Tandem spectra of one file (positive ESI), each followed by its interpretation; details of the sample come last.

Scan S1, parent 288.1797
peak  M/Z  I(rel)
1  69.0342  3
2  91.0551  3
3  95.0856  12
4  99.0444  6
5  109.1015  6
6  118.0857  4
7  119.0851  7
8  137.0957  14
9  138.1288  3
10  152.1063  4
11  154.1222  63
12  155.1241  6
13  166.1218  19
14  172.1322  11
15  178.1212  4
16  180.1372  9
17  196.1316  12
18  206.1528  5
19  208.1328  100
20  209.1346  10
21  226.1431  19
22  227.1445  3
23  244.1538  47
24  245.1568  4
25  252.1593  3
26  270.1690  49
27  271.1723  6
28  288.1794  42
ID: C14H26NO5+; most likely C14H25NO5 as [M+H]+. No structure assigned. Confidence 0.97. Eluted at 0.9 min.
Peak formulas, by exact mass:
288.1794 C14H26NO5+ precursor
270.1690 C14H24NO4+ (H2O lost)
244.1538 C12H22NO4+ (C2H4O lost)
226.1431 C12H20NO3+ (C2H6O2 lost)
208.1328 C12H18NO2+ (C2H8O3 lost)
206.1528 C13H20NO+ (CH6O4 lost)
180.1372 C11H18NO+
172.1322 C9H18NO2+
166.1218 C10H16NO+
154.1222 C9H16NO+
152.1063 C9H14NO+
137.0957 C9H13O+
119.0851 C9H11+
118.0857 C5H12NO2+
109.1015 C8H13+
99.0444 C5H7O2+
95.0856 C7H11+

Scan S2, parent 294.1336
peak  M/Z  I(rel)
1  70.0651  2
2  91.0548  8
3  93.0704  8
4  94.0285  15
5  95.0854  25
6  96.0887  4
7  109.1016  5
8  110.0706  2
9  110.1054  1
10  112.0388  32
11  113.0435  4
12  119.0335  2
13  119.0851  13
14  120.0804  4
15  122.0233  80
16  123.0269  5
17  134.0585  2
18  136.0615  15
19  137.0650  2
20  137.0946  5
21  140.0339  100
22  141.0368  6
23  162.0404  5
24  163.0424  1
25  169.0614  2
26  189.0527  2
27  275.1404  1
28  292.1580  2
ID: C15H20NO5+; most likely C15H19NO5 as [M+H]+. No structure assigned. Likely class: Pyridines and derivatives. Confidence 0.92. Eluted at 2.4 min.
Peak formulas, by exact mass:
162.0404 C5H8NO5+
140.0339 C6H6NO3+
122.0233 C6H4NO2+
119.0851 C9H11+
112.0388 C5H6NO2+
109.1016 C8H13+
95.0854 C7H11+
94.0285 C5H4NO+
93.0704 C7H9+
91.0548 C7H7+

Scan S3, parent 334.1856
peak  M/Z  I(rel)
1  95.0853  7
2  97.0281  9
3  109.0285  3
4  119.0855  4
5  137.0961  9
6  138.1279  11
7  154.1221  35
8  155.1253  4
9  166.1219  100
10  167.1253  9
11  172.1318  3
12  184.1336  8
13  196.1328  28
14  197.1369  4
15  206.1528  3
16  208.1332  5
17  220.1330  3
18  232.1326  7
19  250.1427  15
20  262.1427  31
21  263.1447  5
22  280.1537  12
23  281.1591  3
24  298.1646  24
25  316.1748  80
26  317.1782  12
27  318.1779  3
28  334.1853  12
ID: C15H28NO7+; most likely C15H27NO7 as [M+H]+. No structure assigned. Confidence 0.91. Eluted at 1.5 min.
Peak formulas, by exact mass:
334.1853 C15H28NO7+ precursor
316.1748 C15H26NO6+ (H2O lost)
298.1646 C15H24NO5+ (2 H2O lost)
280.1537 C15H22NO4+ (3 H2O lost)
262.1427 C15H20NO3+ (H8O4 lost)
250.1427 C14H20NO3+ (CH8O4 lost)
232.1326 C14H18NO2+
208.1332 C12H18NO2+
196.1328 C11H18NO2+
184.1336 C10H18NO2+
166.1219 C10H16NO+
154.1221 C9H16NO+
138.1279 C9H16N+
137.0961 C9H13O+
119.0855 C9H11+
97.0281 C5H5O2+
95.0853 C7H11+

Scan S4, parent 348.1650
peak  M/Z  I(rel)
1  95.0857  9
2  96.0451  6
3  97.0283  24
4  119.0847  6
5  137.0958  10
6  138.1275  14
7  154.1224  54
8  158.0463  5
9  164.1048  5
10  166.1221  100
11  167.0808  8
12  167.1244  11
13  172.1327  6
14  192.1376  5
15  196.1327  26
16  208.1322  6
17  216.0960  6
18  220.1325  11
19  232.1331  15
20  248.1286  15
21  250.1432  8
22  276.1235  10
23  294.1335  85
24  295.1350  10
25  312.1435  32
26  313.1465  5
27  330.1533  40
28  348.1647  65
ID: The ion is C15H26NO8+. Confidence 0.98. Eluted at 1.1 min.
Peak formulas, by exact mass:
348.1647 C15H26NO8+ precursor
330.1533 C15H24NO7+ (H2O lost)
312.1435 C15H22NO6+ (2 H2O lost)
294.1335 C15H20NO5+ (3 H2O lost)
276.1235 C15H18NO4+ (H8O4 lost)
250.1432 C14H20NO3+ (CH6O5 lost)
248.1286 C14H18NO3+
232.1331 C14H18NO2+
220.1325 C13H18NO2+
208.1322 C12H18NO2+
196.1327 C11H18NO2+
192.1376 C12H18NO+
172.1327 C9H18NO2+
166.1221 C10H16NO+
154.1224 C9H16NO+
138.1275 C9H16N+
137.0958 C9H13O+
119.0847 C9H11+
97.0283 C5H5O2+
96.0451 C5H6NO+
95.0857 C7H11+

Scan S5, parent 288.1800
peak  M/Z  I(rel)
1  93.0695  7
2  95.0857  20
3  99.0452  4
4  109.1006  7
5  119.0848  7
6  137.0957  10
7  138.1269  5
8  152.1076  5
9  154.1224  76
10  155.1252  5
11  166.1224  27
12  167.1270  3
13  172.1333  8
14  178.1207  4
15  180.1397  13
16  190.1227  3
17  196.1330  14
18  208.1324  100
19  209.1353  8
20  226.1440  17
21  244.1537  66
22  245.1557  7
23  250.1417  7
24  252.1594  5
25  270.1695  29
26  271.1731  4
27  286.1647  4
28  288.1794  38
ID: C14H26NO5+; most likely C14H25NO5 as [M+H]+. No structure assigned. Confidence 0.97. Eluted at 1.5 min.
Peak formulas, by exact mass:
288.1794 C14H26NO5+ precursor
270.1695 C14H24NO4+ (H2O lost)
252.1594 C14H22NO3+ (2 H2O lost)
244.1537 C12H22NO4+ (C2H4O lost)
226.1440 C12H20NO3+ (C2H6O2 lost)
208.1324 C12H18NO2+ (C2H8O3 lost)
196.1330 C11H18NO2+ (C3H8O3 lost)
172.1333 C9H18NO2+
166.1224 C10H16NO+
154.1224 C9H16NO+
152.1076 C9H14NO+
138.1269 C9H16N+
137.0957 C9H13O+
119.0848 C9H11+
109.1006 C8H13+
95.0857 C7H11+
93.0695 C7H9+

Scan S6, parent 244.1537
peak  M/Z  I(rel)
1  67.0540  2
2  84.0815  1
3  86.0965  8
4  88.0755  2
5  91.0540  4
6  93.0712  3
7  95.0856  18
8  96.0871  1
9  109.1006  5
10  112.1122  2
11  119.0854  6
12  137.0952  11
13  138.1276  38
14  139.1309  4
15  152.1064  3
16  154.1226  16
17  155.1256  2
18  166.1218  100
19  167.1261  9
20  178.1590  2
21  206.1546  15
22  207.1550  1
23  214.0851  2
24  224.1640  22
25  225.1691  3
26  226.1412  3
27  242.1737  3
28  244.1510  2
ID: The ion is C12H22NO4+. Confidence 1.00. Eluted at 2.3 min.
Peak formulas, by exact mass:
244.1510 C12H22NO4+ precursor
166.1218 C10H16NO+ (C2H6O3 lost)
154.1226 C9H16NO+ (C3H6O3 lost)
138.1276 C9H16N+
137.0952 C9H13O+
119.0854 C9H11+
109.1006 C8H13+
95.0856 C7H11+
86.0965 C5H12N+

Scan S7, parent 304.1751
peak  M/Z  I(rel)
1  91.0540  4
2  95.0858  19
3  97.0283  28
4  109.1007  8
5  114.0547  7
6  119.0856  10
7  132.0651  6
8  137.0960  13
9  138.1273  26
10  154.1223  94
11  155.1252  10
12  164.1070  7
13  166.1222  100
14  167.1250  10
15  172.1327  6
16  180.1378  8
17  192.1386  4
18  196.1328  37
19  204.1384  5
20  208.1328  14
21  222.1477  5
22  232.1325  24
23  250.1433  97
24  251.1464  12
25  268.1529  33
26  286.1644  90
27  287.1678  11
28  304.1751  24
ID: C14H26NO6+; most likely C14H25NO6 as [M+H]+. No structure assigned. Confidence 0.98. Eluted at 1.6 min.
Peak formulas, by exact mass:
304.1751 C14H26NO6+ precursor
286.1644 C14H24NO5+ (H2O lost)
268.1529 C14H22NO4+ (2 H2O lost)
250.1433 C14H20NO3+ (3 H2O lost)
232.1325 C14H18NO2+ (H8O4 lost)
222.1477 C13H20NO2+ (CH6O4 lost)
208.1328 C12H18NO2+ (C2H8O4 lost)
204.1384 C13H18NO+
196.1328 C11H18NO2+
180.1378 C11H18NO+
172.1327 C9H18NO2+
166.1222 C10H16NO+
164.1070 C10H14NO+
154.1223 C9H16NO+
138.1273 C9H16N+
137.0960 C9H13O+
132.0651 C5H10NO3+
119.0856 C9H11+
114.0547 C5H8NO2+
109.1007 C8H13+
97.0283 C5H5O2+
95.0858 C7H11+
91.0540 C7H7+
Candidates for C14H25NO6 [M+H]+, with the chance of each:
0.14 O=C(O)CC1(CNCC2(O)OCC(O)C2O)CCCCC1 (in silico)
0.03 CC(C)CC1CC(=O)N(CC2(O)OCC(O)C(O)C2O)C1
0.83 something else

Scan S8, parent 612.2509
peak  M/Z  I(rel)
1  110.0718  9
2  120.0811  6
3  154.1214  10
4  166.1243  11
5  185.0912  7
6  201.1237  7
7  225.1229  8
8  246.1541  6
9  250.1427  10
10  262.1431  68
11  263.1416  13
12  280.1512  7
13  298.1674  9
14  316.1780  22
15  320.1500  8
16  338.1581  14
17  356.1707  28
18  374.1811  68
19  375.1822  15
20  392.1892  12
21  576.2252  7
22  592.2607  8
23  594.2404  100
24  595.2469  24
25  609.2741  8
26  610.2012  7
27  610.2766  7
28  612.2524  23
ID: Formula C33H31F2N7O3 ([M+H]+), rings plus double bonds: 21. No structure assigned. Eluted at 2.7 min.
Peak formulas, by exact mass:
612.2524 C33H32F2N7O3+ precursor
595.2469 C33H31F2N7O2+•
594.2404 C33H30F2N7O2+ (H2O lost)
374.1811 C21H24F2N2O2+•
356.1707 C18H22N5O3+
338.1581 C21H20F2N2+•
316.1780 C13H23FN5O3+
225.1229 C11H17N2O3+
201.1237 C9H17N2O3+
185.0912 C8H13N2O3+
166.1243 C7H17FNO2+

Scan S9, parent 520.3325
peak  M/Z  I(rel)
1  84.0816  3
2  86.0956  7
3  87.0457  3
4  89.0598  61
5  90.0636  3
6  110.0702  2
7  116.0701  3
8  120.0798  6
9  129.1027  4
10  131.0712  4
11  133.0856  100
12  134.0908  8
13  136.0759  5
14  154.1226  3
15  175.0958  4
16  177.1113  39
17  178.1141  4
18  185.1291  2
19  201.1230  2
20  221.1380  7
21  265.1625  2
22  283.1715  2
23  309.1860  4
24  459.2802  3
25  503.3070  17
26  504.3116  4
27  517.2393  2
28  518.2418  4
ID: The ion is C22H50NO12+. Confidence 0.98. Eluted at 3.2 min.
Peak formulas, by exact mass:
503.3070 C22H47O12+ (NH3 lost)
221.1380 C10H21O5+
177.1113 C8H17O4+
133.0856 C6H13O3+
89.0598 C4H9O2+

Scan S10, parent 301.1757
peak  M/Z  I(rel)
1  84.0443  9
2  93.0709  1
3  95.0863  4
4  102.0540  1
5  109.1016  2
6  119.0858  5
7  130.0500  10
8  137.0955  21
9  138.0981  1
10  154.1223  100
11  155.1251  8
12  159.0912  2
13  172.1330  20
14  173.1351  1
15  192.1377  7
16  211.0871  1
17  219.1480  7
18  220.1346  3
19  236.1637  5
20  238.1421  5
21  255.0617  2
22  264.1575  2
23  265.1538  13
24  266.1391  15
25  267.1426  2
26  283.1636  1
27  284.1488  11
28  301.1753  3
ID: C14H25N2O5+; most likely C14H24N2O5 as [M+H]+. No structure assigned. Confidence 0.99. Eluted at 2.6 min.
Peak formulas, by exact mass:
301.1753 C14H25N2O5+ precursor
284.1488 C14H22NO5+ (NH3 lost)
266.1391 C14H20NO4+ (H2O + NH3 lost)
265.1538 C14H21N2O3+ (2 H2O lost)
219.1480 C13H19N2O+ (CH6O4 lost)
192.1377 C12H18NO+
172.1330 C9H18NO2+
154.1223 C9H16NO+
137.0955 C9H13O+
130.0500 C5H8NO3+
119.0858 C9H11+
95.0863 C7H11+
84.0443 C4H6NO+
Candidates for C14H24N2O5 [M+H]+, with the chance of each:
0.22 NC(CCC(=O)NCC1(CC(=O)O)CCCCC1)C(=O)O (in silico)
0.78 something else

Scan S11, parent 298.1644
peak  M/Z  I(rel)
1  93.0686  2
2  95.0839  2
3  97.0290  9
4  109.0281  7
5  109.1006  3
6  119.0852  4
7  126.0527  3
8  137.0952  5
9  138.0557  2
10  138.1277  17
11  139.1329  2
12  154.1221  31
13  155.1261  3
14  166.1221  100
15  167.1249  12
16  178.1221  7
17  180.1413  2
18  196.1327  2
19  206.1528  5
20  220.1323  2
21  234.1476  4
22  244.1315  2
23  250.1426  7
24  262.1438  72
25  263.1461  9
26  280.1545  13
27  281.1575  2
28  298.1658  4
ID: The ion is C15H24NO5+. Confidence 0.95. Eluted at 3.2 min.
Peak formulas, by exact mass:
298.1658 C15H24NO5+ precursor
280.1545 C15H22NO4+ (H2O lost)
262.1438 C15H20NO3+ (2 H2O lost)
250.1426 C14H20NO3+ (CH4O2 lost)
206.1528 C13H20NO+ (C2H4O4 lost)
178.1221 C11H16NO+
166.1221 C10H16NO+
154.1221 C9H16NO+
138.1277 C9H16N+
137.0952 C9H13O+
109.0281 C6H5O2+
97.0290 C5H5O2+

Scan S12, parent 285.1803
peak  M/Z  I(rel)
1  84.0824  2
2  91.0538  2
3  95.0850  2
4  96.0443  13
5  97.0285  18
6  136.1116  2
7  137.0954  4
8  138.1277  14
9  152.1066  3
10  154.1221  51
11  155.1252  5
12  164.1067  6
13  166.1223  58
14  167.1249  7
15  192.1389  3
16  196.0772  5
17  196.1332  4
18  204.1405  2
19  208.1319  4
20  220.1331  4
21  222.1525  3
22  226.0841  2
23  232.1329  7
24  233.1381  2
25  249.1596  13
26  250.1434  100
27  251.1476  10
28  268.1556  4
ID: The ion is C14H25N2O4+. Confidence 0.95. Eluted at 2.9 min.
Peak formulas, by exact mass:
250.1434 C14H20NO3+ (H2O + NH3 lost)
249.1596 C14H21N2O2+ (2 H2O lost)
232.1329 C14H18NO2+ (2 H2O + NH3 lost)
220.1331 C13H18NO2+ (CH7NO2 lost)
208.1319 C12H18NO2+ (C2H7NO2 lost)
166.1223 C10H16NO+
164.1067 C10H14NO+
154.1221 C9H16NO+
138.1277 C9H16N+
97.0285 C5H5O2+
96.0443 C5H6NO+

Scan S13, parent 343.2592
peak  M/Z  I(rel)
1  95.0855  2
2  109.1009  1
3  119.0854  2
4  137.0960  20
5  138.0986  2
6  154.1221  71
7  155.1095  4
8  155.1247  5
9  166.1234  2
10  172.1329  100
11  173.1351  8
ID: The ion is C18H35N2O4+. Likely class: Carboxylic acids and derivatives. Confidence 1.00. Eluted at 1.2 min.
Peak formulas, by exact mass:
172.1329 C9H18NO2+
154.1221 C9H16NO+
137.0960 C9H13O+

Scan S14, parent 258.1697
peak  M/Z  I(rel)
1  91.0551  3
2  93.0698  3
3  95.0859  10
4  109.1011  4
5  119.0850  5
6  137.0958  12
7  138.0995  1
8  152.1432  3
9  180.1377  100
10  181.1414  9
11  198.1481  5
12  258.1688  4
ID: C13H24NO4+; most likely C13H23NO4 as [M+H]+. No structure assigned. Likely class: Carboxylic acids and derivatives. Confidence 0.99. Eluted at 2.7 min.
Peak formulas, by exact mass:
258.1688 C13H24NO4+ precursor
198.1481 C11H20NO2+ (C2H4O2 lost)
180.1377 C11H18NO+ (C2H6O3 lost)
137.0958 C9H13O+
119.0850 C9H11+
95.0859 C7H11+
Candidates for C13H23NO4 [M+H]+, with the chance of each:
0.19 COC(=O)C(C)NCC1(CC(=O)O)CCCCC1 (in silico)
0.81 something else

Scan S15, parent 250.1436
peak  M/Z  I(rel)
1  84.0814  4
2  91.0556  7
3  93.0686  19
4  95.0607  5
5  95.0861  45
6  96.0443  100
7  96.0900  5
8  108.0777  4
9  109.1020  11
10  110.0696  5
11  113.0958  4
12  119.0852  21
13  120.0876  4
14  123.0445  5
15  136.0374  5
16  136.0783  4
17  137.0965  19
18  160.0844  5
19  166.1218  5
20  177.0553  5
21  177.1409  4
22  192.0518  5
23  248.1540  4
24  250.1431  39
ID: The ion is C14H20NO3+. Confidence 0.99. Eluted at 2.8 min.
Peak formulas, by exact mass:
250.1431 C14H20NO3+ precursor
177.0553 C10H9O3+ (C4H11N lost)
166.1218 C10H16NO+ (C4H4O2 lost)
137.0965 C9H13O+
123.0445 C7H7O2+
119.0852 C9H11+
113.0958 C7H13O+
109.1020 C8H13+
96.0443 C5H6NO+
95.0861 C7H11+

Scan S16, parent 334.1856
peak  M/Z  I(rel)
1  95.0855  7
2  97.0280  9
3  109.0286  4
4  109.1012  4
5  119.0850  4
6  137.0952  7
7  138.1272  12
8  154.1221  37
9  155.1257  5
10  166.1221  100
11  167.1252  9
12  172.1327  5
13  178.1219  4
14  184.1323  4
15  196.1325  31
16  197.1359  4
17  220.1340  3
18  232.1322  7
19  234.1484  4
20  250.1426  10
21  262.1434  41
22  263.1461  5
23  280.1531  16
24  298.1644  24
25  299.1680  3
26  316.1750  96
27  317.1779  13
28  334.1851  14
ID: C15H28NO7+; most likely C15H27NO7 as [M+H]+. No structure assigned. Confidence 0.91. Eluted at 0.9 min.
Peak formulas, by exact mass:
334.1851 C15H28NO7+ precursor
316.1750 C15H26NO6+ (H2O lost)
298.1644 C15H24NO5+ (2 H2O lost)
280.1531 C15H22NO4+ (3 H2O lost)
262.1434 C15H20NO3+ (H8O4 lost)
250.1426 C14H20NO3+ (CH8O4 lost)
232.1322 C14H18NO2+
196.1325 C11H18NO2+
178.1219 C11H16NO+
172.1327 C9H18NO2+
166.1221 C10H16NO+
154.1221 C9H16NO+
138.1272 C9H16N+
137.0952 C9H13O+
119.0850 C9H11+
109.1012 C8H13+
109.0286 C6H5O2+
97.0280 C5H5O2+
95.0855 C7H11+

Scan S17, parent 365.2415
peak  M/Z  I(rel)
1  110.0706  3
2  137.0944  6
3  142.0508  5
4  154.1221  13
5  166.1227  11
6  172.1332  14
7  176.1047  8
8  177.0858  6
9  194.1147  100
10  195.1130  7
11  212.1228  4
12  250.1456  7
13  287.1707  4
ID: The ion is C18H34N2NaO4+. Confidence 0.98. Eluted at 1.2 min.
Peak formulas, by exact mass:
195.1130 C10H15N2O2+
194.1147 C9H17NNaO2+
177.0858 C6H13N2O4+
176.1047 C9H15NNaO+
172.1332 C9H18NO2+
166.1227 C10H16NO+
154.1221 C9H16NO+
137.0944 C7H14NaO+

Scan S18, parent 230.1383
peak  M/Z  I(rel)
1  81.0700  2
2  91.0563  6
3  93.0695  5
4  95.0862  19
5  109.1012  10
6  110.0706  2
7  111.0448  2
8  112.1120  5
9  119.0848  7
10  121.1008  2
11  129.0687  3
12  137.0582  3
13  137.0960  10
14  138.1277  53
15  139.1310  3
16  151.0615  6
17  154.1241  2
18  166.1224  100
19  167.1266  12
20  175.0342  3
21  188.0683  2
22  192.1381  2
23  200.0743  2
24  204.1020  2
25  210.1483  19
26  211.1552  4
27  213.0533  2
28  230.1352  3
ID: C11H20NO4+; most likely C11H19NO4 as [M+H]+. No structure assigned. Confidence 0.95. Eluted at 1.4 min.
Peak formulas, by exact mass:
166.1224 C10H16NO+ (CH2O2 + H2O lost)
138.1277 C9H16N+ (C2H4O4 lost)
137.0960 C9H13O+ (C2H7NO3 lost)
119.0848 C9H11+
112.1120 C7H14N+
109.1012 C8H13+
95.0862 C7H11+
93.0695 C7H9+
Candidates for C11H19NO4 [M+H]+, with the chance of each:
0.17 O=C(O)CNCC1(CC(=O)O)CCCCC1 (in silico)
0.83 something else

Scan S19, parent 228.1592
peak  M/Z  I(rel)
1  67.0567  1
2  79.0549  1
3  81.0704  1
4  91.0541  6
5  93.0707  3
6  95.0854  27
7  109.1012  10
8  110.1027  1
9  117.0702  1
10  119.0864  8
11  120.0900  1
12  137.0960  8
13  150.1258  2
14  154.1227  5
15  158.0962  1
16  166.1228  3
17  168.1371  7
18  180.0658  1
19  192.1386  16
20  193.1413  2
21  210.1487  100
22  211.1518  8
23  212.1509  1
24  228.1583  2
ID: C12H22NO3+; most likely C12H21NO3 as [M+H]+. No structure assigned. Confidence 0.85. Eluted at 1.7 min.
Peak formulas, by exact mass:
228.1583 C12H22NO3+ precursor
210.1487 C12H20NO2+ (H2O lost)
192.1386 C12H18NO+ (2 H2O lost)
168.1371 C10H18NO+ (C2H4O2 lost)
154.1227 C9H16NO+ (C3H6O2 lost)
137.0960 C9H13O+ (C3H9NO2 lost)
109.1012 C8H13+
95.0854 C7H11+
91.0541 C7H7+

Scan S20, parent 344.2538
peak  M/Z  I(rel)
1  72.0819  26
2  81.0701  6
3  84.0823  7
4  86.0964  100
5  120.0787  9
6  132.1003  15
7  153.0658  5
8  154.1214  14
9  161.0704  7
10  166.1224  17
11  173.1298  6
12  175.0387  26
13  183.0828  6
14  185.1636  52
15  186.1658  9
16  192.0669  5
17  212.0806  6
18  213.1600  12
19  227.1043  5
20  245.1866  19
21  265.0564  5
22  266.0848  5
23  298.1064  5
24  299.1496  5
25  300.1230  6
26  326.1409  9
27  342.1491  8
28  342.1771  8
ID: The ion is C17H34N3O4+. Confidence 0.97. Eluted at 3.2 min.
Peak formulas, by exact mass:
245.1866 C12H25N2O3+ (C5H9NO lost)
213.1600 C11H21N2O2+
185.1636 C10H21N2O+
175.0387 C10H7O3+
166.1224 C10H16NO+
161.0704 C9H9N2O+
153.0658 C7H9N2O2+
86.0964 C5H12N+
81.0701 C6H9+
Candidates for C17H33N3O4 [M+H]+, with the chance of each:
0.15 Leu-Val-Ile, CCC(C)C(NC(=O)C(NC(=O)C(N)CC(C)C)C(C)C)C(=O)O
0.08 Val-Ile-Leu, CCC(C)C(NC(=O)C(N)C(C)C)C(=O)NC(CC(C)C)C(=O)O
0.06 Val-Ile-Ile, CCC(C)C(NC(=O)C(NC(=O)C(N)C(C)C)C(C)CC)C(=O)O
0.05 Leu-Val-Leu, CC(C)CC(N)C(=O)NC(C(=O)NC(CC(C)C)C(=O)O)C(C)C
0.04 CCCC(N)C(=O)NC(C(=O)NC(C(=O)O)C(C)CC)C(C)CC (in silico)
0.62 something else

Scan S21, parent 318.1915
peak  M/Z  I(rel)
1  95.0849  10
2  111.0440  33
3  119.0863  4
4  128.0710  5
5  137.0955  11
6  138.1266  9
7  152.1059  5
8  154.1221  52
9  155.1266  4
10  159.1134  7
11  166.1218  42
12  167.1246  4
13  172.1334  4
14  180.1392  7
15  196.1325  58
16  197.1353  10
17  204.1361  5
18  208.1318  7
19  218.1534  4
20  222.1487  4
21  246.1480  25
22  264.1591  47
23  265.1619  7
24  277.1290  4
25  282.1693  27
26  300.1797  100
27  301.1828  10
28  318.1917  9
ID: C15H28NO6+; most likely C15H27NO6 as [M+H]+. No structure assigned. Confidence 0.96. Eluted at 2.3 min.
Peak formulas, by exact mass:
318.1917 C15H28NO6+ precursor
300.1797 C15H26NO5+ (H2O lost)
282.1693 C15H24NO4+ (2 H2O lost)
264.1591 C15H22NO3+ (3 H2O lost)
246.1480 C15H20NO2+ (H8O4 lost)
222.1487 C13H20NO2+ (C2H8O4 lost)
218.1534 C14H20NO+
196.1325 C11H18NO2+
166.1218 C10H16NO+
154.1221 C9H16NO+
152.1059 C9H14NO+
138.1266 C9H16N+
137.0955 C9H13O+
128.0710 C6H10NO2+
119.0863 C9H11+
111.0440 C6H7O2+
95.0849 C7H11+

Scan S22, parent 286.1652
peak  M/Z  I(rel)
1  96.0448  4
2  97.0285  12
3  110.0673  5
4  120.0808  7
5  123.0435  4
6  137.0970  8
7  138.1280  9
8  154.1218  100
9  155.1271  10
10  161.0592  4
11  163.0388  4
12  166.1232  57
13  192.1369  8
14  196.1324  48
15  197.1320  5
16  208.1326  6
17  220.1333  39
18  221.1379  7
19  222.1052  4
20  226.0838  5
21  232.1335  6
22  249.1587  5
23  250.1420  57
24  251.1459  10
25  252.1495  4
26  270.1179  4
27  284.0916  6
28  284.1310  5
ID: C14H24NO5+; most likely C14H23NO5 as [M+H]+. No structure assigned. Confidence 0.95. Eluted at 2.8 min.
Peak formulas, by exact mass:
232.1335 C14H18NO2+ (3 H2O lost)
220.1333 C13H18NO2+ (CH6O3 lost)
208.1326 C12H18NO2+ (C2H6O3 lost)
196.1324 C11H18NO2+ (C3H6O3 lost)
166.1232 C10H16NO+
154.1218 C9H16NO+
138.1280 C9H16N+
120.0808 C8H10N+
97.0285 C5H5O2+
Candidates, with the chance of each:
0.12 O=C1CC2(CCCCC2)CN1C1OC(CO)C(O)C1O as [M+H]+ (in silico)
0.03 CC(C)CC1CC(=O)N(CC2(O)OCC(O)C(O)C2O)C1 as [M+H-H2O]+
0.85 something else

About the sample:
Sample origin: Homo sapiens
Instrument: maXis
Preparation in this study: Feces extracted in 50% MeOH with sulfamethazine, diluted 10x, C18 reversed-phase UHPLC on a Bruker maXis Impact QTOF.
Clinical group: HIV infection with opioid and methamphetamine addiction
Treatment: with buffer
Method: C18 RP-UHPLC, Bruker maXis Impact
Extract: 50% methanol
Material: feces
Title: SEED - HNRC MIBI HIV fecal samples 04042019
Tags: CMI, SEED, HIV, fecal, Human
Repository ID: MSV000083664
